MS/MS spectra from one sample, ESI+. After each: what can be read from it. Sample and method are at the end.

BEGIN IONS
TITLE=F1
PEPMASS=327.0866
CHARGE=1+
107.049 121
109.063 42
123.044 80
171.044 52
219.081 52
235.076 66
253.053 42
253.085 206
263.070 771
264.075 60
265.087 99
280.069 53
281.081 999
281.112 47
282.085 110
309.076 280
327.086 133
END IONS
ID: C18H15O6+; most likely C18H14O6 as [M+H]+. No structure assigned. It comes off at 2.7 min.

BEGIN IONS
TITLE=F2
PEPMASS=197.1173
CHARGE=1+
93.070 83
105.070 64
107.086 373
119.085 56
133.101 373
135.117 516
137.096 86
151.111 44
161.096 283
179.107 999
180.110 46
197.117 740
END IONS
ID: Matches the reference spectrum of Loliolide. Formula C11H16O3, ion [M+H]+, structure C1=C2C(C)(C)CC(O)CC2(C)OC1=O. It comes off at 2.7 min.

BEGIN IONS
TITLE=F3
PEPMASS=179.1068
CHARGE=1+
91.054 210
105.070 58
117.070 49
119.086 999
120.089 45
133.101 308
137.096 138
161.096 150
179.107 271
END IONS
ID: Assigned ions: 161.096 C11H13O+, 137.096 C9H13O+, 133.101 C10H13+, 119.086 C9H11+, 105.070 C8H9+, 91.054 C7H7+. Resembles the [M+H-H2O]+ spectrum of 3-hydroxy-4,6-nonadienoic acid (CCC=CC=CC(O)CC(=O)O, m/z 153.0910); the precursor differs by +C2H2. Ion formula C11H15O2+. Likely change: C2H2 more (two carbons and a double bond). Treat the relationship as a lead only. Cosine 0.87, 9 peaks. May be an in-source fragment of F2. It comes off at 2.7 min.

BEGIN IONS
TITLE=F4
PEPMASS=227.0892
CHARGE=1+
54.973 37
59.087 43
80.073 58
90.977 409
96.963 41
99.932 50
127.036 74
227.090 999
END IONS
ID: Unassigned. It comes off at 2.6 min.

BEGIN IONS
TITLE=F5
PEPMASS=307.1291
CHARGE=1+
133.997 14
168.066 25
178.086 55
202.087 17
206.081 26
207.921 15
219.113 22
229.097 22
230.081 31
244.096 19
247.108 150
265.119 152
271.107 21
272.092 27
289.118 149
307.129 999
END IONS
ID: Fragments: 289.118 C15H17N2O4+, 272.092 C15H14NO4+, 265.119 C13H17N2O4+, 247.108 C13H15N2O3+, 230.081 C13H12NO3+, 178.086 C10H12NO2+. C15H19N2O5+; most likely C15H18N2O5 as [M+H]+. No structure assigned. It comes off at 2.7 min.

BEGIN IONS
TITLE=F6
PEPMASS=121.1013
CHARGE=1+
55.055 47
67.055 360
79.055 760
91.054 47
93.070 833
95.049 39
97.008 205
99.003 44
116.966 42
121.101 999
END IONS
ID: Composition C9H13+; not identified further. It comes off at 2.6 min.

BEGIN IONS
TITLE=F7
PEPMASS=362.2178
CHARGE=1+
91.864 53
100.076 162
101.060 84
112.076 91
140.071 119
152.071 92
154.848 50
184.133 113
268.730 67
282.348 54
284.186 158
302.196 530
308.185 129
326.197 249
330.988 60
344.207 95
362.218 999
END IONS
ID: C17H32NO7+; most likely C17H31NO7 as [M+H]+. No structure assigned. It comes off at 2.6 min.

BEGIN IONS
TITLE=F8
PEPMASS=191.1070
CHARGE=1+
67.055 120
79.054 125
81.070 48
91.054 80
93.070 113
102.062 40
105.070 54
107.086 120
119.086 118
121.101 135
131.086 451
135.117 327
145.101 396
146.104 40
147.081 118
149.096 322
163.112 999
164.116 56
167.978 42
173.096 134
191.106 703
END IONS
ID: Composition C12H15O2+; not identified further. It comes off at 2.6 min.

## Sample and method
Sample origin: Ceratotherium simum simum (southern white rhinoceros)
MS platform: Q Exactive
Health: healthy
Sex: male
Extract: methanol-water (1:1)
Method: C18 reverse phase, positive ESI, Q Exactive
Material: feces
Study: SD Zoo - Rhino fecal samples 2019
Accession: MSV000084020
